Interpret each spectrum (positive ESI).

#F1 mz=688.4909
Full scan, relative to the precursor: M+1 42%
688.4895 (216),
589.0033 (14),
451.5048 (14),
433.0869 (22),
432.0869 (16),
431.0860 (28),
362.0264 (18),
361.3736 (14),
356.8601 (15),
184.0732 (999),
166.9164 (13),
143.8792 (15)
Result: Composition C37H71NO8P+; not identified further. It comes off at 368 s. CE 23.
Peak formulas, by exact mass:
m/z 184.0732 C5H15NO4P+
m/z 688.4895 C37H71NO8P+ precursor

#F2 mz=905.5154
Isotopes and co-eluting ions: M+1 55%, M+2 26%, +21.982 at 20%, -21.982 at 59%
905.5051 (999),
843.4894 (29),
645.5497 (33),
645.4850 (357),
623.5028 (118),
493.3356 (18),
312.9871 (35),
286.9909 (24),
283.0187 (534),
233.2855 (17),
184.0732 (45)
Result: Lipid PI 38:6 (C47H79O13P, [M+Na]+); chains and positions are not fixed. It comes off at 381 s. CE 23.
Peak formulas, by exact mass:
m/z 283.0187 C6H13NaO9P+
m/z 623.5028 C41H67O4+
m/z 905.5051 C47H79NaO13P+ precursor

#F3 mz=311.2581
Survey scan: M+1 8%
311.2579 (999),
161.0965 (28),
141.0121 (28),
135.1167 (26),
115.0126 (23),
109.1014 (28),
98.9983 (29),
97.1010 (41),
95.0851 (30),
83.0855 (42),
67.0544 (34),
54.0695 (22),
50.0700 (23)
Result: Composition C19H35O3+; not identified further. It comes off at 370 s. CE 23.
Peak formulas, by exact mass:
m/z 67.0544 C5H7+
m/z 83.0855 C6H11+
m/z 95.0851 C7H11+
m/z 97.1010 C7H13+
m/z 109.1014 C8H13+
m/z 135.1167 C10H15+
m/z 161.0965 C11H13O+
m/z 311.2579 C19H35O3+ precursor

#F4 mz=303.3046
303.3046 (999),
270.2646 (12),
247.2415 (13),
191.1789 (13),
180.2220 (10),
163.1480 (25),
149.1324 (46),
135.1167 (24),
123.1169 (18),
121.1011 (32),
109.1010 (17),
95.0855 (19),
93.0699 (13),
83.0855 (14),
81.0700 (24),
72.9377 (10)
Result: Composition C22H39+; not identified further. It comes off at 366 s. CE 23.
Peak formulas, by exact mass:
m/z 81.0700 C6H9+
m/z 83.0855 C6H11+
m/z 93.0699 C7H9+
m/z 95.0855 C7H11+
m/z 109.1010 C8H13+
m/z 121.1011 C9H13+
m/z 123.1169 C9H15+
m/z 135.1167 C10H15+
m/z 149.1324 C11H17+
m/z 163.1480 C12H19+
m/z 191.1789 C14H23+
m/z 247.2415 C18H31+ (C4H8 lost)
m/z 303.3046 C22H39+ precursor

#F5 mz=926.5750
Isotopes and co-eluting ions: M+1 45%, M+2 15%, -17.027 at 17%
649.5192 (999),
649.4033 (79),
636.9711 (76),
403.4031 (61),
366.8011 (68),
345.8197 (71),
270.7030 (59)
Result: PI 40:7, C49H81O13P, [M+NH4]+; phosphatidylinositol by its class-specific fragments. It comes off at 385 s. CE 23.
Peak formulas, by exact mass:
m/z 649.5192 C43H69O4+

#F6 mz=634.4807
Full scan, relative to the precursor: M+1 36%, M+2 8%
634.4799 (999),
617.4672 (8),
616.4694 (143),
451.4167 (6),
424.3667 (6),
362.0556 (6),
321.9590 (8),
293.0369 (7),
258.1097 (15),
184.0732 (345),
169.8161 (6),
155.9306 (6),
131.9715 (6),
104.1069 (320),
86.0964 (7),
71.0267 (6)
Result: C34H69NO7P+; most likely C34H68NO7P as [M+H]+. No structure assigned. It comes off at 386 s. CE 23.
Peak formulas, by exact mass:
m/z 104.1069 C5H14NO+
m/z 184.0732 C5H15NO4P+
m/z 258.1097 C8H21NO6P+
m/z 616.4694 C34H67NO6P+ (H2O lost)
m/z 634.4799 C34H69NO7P+ precursor

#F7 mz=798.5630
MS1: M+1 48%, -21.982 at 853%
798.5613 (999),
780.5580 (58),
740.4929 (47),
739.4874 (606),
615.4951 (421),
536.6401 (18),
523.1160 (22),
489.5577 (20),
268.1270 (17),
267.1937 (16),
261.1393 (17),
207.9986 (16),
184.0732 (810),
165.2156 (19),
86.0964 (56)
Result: Composition C42H82NNaO9P+; not identified further. Another ion of the same compound would help confirm this. It comes off at 367 s. CE 23.
Peak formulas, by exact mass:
m/z 86.0964 C5H12N+
m/z 615.4951 C37H68NaO5+
m/z 739.4874 C39H73NaO9P+ (C3H9N lost)
m/z 798.5613 C42H82NNaO9P+ precursor

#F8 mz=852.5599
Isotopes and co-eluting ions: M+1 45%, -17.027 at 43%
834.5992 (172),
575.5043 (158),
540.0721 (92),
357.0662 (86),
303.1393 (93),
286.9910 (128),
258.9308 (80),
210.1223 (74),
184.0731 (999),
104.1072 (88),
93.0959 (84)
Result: Composition C43H83NO13P+; not identified further. Likely class: Glycerophospholipids. Another ion of the same compound would help confirm this. It comes off at 378 s. CE 23.
Peak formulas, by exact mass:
m/z 184.0731 C5H15NO4P+
m/z 286.9910 C9H5NO10+•
m/z 575.5043 C37H67O4+

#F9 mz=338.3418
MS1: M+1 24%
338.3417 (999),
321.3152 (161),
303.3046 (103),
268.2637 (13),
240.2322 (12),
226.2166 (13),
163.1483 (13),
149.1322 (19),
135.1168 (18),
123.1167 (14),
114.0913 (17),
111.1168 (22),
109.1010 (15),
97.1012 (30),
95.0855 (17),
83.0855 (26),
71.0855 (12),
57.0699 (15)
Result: Composition C22H44NO+; not identified further. It comes off at 361 s. CE 23.
Peak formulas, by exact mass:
m/z 57.0699 C4H9+
m/z 71.0855 C5H11+
m/z 83.0855 C6H11+
m/z 95.0855 C7H11+
m/z 97.1012 C7H13+
m/z 109.1010 C8H13+
m/z 111.1168 C8H15+
m/z 114.0913 C6H12NO+
m/z 123.1167 C9H15+
m/z 135.1168 C10H15+
m/z 149.1322 C11H17+
m/z 163.1483 C12H19+
m/z 226.2166 C14H28NO+
m/z 240.2322 C15H30NO+ (C7H14 lost)
m/z 268.2637 C17H34NO+ (C5H10 lost)
m/z 303.3046 C22H39+ (H2O + NH3 lost)
m/z 321.3152 C22H41O+ (NH3 lost)
m/z 338.3417 C22H44NO+ precursor

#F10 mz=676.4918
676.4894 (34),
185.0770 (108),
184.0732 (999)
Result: Lipid PC 28:1 (C36H70NO8P, [M+H]+); chains and positions are not fixed. It comes off at 381 s. CE 23.
Peak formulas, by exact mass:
m/z 184.0732 C5H15NO4P+
m/z 676.4894 C36H71NO8P+ precursor

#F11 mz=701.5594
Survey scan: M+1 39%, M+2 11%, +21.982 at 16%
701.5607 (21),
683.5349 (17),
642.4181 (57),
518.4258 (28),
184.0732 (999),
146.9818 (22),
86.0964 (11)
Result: Lipid SM 34:2;O2 (C39H77N2O6P, [M+H]+); chains and positions are not fixed. It comes off at 386 s. CE 23.
Peak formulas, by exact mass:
m/z 184.0732 C5H15NO4P+
m/z 701.5607 C39H78N2O6P+ precursor

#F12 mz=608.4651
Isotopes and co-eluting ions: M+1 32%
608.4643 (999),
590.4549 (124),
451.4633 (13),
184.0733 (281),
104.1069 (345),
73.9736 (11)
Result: Level 3: LPC 24:0 | C32H66NO7P | [M+H]+. It comes off at 385 s. CE 23.
Peak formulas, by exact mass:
m/z 104.1069 C5H14NO+
m/z 184.0733 C5H15NO4P+
m/z 590.4549 C32H65NO6P+ (H2O lost)
m/z 608.4643 C32H67NO7P+ precursor

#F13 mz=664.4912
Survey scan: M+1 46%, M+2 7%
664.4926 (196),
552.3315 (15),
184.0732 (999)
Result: C35H71NO8P+; most likely C35H70NO8P as [M+H]+. No structure assigned. It comes off at 373 s. CE 23.
Peak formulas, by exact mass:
m/z 184.0732 C5H15NO4P+
m/z 664.4926 C35H71NO8P+ precursor

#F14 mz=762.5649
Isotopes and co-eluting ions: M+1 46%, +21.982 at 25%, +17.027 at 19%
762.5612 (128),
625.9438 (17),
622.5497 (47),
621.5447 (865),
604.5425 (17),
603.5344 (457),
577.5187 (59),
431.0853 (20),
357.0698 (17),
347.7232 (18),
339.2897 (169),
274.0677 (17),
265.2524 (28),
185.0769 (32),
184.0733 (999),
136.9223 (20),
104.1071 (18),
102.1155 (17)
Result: Composition C41H81NO9P+; not identified further. Likely class: Glycerophospholipids. It comes off at 376 s. CE 23.
Peak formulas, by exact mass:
m/z 184.0733 C5H15NO4P+
m/z 339.2897 C21H39O3+
m/z 577.5187 C37H69O4+
m/z 603.5344 C39H71O4+
m/z 621.5447 C39H73O5+
m/z 762.5612 C41H81NO9P+ precursor

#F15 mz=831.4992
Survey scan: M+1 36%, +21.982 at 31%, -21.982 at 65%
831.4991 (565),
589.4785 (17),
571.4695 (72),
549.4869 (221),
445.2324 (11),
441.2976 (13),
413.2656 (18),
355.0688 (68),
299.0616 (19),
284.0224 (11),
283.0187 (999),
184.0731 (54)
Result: C41H77NaO13P+; most likely C41H77O13P as [M+Na]+. No structure assigned. It comes off at 375 s. CE 23.
Peak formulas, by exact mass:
m/z 283.0187 C6H13NaO9P+
m/z 549.4869 C35H65O4+
m/z 571.4695 C35H64NaO4+
m/z 831.4991 C41H77NaO13P+ precursor

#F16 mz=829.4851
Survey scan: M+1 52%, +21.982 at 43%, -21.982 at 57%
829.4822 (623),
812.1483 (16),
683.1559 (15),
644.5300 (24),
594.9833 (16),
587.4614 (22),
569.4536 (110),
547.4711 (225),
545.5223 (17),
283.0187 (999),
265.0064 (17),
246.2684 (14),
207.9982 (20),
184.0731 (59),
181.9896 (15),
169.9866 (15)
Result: Lipid PI 32:2 (C41H75O13P, [M+Na]+); chains and positions are not fixed. It comes off at 362 s. CE 23.
Peak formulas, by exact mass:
m/z 283.0187 C6H13NaO9P+
m/z 829.4822 C41H75NaO13P+ precursor

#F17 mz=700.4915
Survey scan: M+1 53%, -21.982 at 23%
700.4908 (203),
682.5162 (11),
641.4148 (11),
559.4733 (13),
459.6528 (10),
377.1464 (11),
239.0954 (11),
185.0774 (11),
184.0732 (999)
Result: Level 3: PC 30:3 | C38H70NO8P | [M+H]+. It comes off at 366 s. CE 23.
Peak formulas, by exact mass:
m/z 184.0732 C5H15NO4P+
m/z 700.4908 C38H71NO8P+ precursor

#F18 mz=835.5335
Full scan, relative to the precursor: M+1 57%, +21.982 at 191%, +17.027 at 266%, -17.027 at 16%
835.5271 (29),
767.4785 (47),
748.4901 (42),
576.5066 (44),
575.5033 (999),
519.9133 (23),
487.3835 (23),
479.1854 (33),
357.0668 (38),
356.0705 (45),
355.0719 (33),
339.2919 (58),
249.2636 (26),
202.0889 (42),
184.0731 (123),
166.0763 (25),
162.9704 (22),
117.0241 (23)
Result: C43H80O13P+; most likely C43H79O13P as [M+H]+. No structure assigned. It comes off at 379 s. CE 23.
Peak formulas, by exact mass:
m/z 184.0731 C9H12O4+•
m/z 575.5033 C37H67O4+
m/z 835.5271 C43H80O13P+ precursor

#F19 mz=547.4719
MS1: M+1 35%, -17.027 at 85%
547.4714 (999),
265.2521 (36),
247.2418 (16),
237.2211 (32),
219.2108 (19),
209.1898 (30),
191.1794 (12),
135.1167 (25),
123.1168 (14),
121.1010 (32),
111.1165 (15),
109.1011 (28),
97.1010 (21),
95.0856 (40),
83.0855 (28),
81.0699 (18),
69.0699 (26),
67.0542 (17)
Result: Ion formula probably C35H63O4+. Co-elutes with F16, which gives this ion as a fragment: possibly formed in the source. It comes off at 362 s. CE 23.
Peak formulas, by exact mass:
m/z 67.0542 C5H7+
m/z 69.0699 C5H9+
m/z 81.0699 C6H9+
m/z 83.0855 C6H11+
m/z 95.0856 C7H11+
m/z 97.1010 C7H13+
m/z 109.1011 C8H13+
m/z 111.1165 C8H15+
m/z 121.1010 C9H13+
m/z 123.1168 C9H15+
m/z 135.1167 C10H15+
m/z 191.1794 C14H23+
m/z 209.1898 C14H25O+
m/z 219.2108 C16H27+
m/z 237.2211 C16H29O+
m/z 247.2418 C18H31+
m/z 265.2521 C18H33O+
m/z 547.4714 C35H63O4+ precursor

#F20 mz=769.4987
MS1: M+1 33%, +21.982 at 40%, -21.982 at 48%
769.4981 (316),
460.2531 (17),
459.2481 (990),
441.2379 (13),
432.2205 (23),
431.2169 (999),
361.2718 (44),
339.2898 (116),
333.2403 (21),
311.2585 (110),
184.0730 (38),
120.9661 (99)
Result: C40H75NaO10P+; most likely C40H75O10P as [M+Na]+. No structure assigned. Likely class: Glycerophospholipids. It comes off at 369 s. CE 23.
Peak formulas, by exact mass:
m/z 311.2585 C19H35O3+
m/z 339.2898 C21H39O3+
m/z 361.2718 C21H38NaO3+
m/z 431.2169 C19H37NaO7P+
m/z 459.2481 C21H41NaO7P+
m/z 769.4981 C40H75NaO10P+ precursor

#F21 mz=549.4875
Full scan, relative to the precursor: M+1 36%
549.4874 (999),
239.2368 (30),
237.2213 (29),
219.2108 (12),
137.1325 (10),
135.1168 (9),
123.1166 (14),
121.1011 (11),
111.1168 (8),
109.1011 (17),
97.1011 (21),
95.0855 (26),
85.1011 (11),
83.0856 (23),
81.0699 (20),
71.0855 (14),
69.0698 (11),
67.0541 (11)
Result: Composition C35H65O4+; not identified further. It comes off at 375 s. CE 23.
Peak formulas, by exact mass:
m/z 67.0541 C5H7+
m/z 69.0698 C5H9+
m/z 71.0855 C5H11+
m/z 81.0699 C6H9+
m/z 83.0856 C6H11+
m/z 85.1011 C6H13+
m/z 95.0855 C7H11+
m/z 97.1011 C7H13+
m/z 109.1011 C8H13+
m/z 111.1168 C8H15+
m/z 121.1011 C9H13+
m/z 123.1166 C9H15+
m/z 135.1168 C10H15+
m/z 137.1325 C10H17+
m/z 219.2108 C16H27+
m/z 237.2213 C16H29O+
m/z 239.2368 C16H31O+
m/z 549.4874 C35H65O4+ precursor

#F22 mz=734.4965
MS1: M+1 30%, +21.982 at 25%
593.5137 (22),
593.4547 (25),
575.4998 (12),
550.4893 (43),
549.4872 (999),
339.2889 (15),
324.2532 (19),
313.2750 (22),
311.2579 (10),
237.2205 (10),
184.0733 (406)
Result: Level 3: PS 32:1 | C38H72NO10P | [M+H]+. It comes off at 383 s. CE 23.
Peak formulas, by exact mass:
m/z 549.4872 C35H65O4+

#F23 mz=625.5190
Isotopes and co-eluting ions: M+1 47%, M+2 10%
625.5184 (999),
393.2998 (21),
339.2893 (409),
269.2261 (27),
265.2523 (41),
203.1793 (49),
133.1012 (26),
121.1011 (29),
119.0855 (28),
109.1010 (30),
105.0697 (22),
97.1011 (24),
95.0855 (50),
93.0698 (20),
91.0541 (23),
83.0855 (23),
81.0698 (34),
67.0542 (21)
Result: Composition C41H69O4+; not identified further. It comes off at 386 s. CE 23.
Peak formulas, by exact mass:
m/z 67.0542 C5H7+
m/z 81.0698 C6H9+
m/z 83.0855 C6H11+
m/z 91.0541 C7H7+
m/z 93.0698 C7H9+
m/z 95.0855 C7H11+
m/z 97.1011 C7H13+
m/z 105.0697 C8H9+
m/z 109.1010 C8H13+
m/z 119.0855 C9H11+
m/z 121.1011 C9H13+
m/z 133.1012 C10H13+
m/z 203.1793 C15H23+
m/z 265.2523 C18H33O+
m/z 269.2261 C20H29+
m/z 339.2893 C21H39O3+
m/z 393.2998 C24H41O4+
m/z 625.5184 C41H69O4+ precursor

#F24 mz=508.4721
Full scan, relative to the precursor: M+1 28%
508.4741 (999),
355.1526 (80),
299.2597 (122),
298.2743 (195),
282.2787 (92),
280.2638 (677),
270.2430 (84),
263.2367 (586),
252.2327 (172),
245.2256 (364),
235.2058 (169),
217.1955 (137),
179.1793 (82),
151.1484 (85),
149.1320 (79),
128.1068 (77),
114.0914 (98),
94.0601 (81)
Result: Ion formula probably C32H62NO3+. It comes off at 371 s. CE 23.
Peak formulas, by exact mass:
m/z 114.0914 C6H12NO+
m/z 128.1068 C7H14NO+
m/z 149.1320 C11H17+
m/z 151.1484 C11H19+
m/z 179.1793 C13H23+
m/z 217.1955 C16H25+
m/z 235.2058 C16H27O+
m/z 245.2256 C18H29+
m/z 252.2327 C16H30NO+
m/z 263.2367 C18H31O+
m/z 270.2430 C16H32NO2+
m/z 280.2638 C18H34NO+
m/z 282.2787 C18H36NO+
m/z 298.2743 C18H36NO2+
m/z 508.4741 C32H62NO3+ precursor

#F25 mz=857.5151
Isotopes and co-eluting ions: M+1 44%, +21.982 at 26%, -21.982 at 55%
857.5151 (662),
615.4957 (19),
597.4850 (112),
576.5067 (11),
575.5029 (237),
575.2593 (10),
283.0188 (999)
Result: C43H79NaO13P+; most likely C43H79O13P as [M+Na]+. No structure assigned. It comes off at 378 s. CE 23.
Peak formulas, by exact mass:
m/z 283.0188 C6H13NaO9P+
m/z 575.5029 C37H67O4+
m/z 857.5151 C43H79NaO13P+ precursor

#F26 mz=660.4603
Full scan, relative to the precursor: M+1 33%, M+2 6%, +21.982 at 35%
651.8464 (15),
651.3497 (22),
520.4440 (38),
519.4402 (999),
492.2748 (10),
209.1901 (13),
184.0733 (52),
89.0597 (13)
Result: Composition C35H67NO8P+; not identified further. Likely class: Glycerophospholipids. It comes off at 375 s. CE 23.
Peak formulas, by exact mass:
m/z 184.0733 C5H15NO4P+
m/z 519.4402 C33H59O4+

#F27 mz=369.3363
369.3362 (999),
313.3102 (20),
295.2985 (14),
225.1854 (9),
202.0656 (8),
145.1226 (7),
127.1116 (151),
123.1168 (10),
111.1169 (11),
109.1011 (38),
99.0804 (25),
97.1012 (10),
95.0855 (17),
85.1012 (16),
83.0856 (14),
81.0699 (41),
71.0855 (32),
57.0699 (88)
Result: Composition C23H45O3+; not identified further. It comes off at 363 s. CE 23.
Peak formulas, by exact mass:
m/z 57.0699 C4H9+
m/z 71.0855 C5H11+
m/z 81.0699 C6H9+
m/z 83.0856 C6H11+
m/z 85.1012 C6H13+
m/z 95.0855 C7H11+
m/z 97.1012 C7H13+
m/z 99.0804 C6H11O+
m/z 109.1011 C8H13+
m/z 111.1169 C8H15+
m/z 123.1168 C9H15+
m/z 127.1116 C8H15O+
m/z 145.1226 C8H17O2+
m/z 225.1854 C14H25O2+
m/z 295.2985 C20H39O+ (C3H6O2 lost)
m/z 313.3102 C20H41O2+ (C3H4O lost)
m/z 369.3362 C23H45O3+ precursor

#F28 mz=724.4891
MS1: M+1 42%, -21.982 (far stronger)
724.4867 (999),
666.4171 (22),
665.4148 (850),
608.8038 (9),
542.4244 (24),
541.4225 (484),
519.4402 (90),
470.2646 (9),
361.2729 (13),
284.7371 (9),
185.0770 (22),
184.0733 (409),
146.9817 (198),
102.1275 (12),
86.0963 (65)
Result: Composition C38H72NNaO8P+; not identified further. It comes off at 376 s. CE 23.
Peak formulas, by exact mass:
m/z 86.0963 C5H12N+
m/z 146.9817 C2H5NaO4P+
m/z 519.4402 C33H59O4+
m/z 665.4148 C35H63NaO8P+ (C3H9N lost)
m/z 724.4867 C38H72NNaO8P+ precursor

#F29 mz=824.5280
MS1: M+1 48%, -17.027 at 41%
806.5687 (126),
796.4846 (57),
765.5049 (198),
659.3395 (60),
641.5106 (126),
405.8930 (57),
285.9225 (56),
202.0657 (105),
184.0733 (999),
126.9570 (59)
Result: Composition C41H79NO13P+; not identified further. Another ion of the same compound would help confirm this. It comes off at 362 s. CE 23.
Peak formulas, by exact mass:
m/z 126.9570 C4O3P+
m/z 184.0733 C5H15NO4P+
m/z 202.0657 C15H8N+
m/z 285.9225 C4HNO12P+
m/z 641.5106 C34H74O8P+

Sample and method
Organism or sample type: Homo sapiens
Acquired on: Thermo Orbitrap Exploris 240
Strain: HFF-hTERT fibroblasts
Treatment: mock infection
Time: 72 hours post infection
Material: cultured fibroblast cells
Run details: infection status: Uninfected
Title: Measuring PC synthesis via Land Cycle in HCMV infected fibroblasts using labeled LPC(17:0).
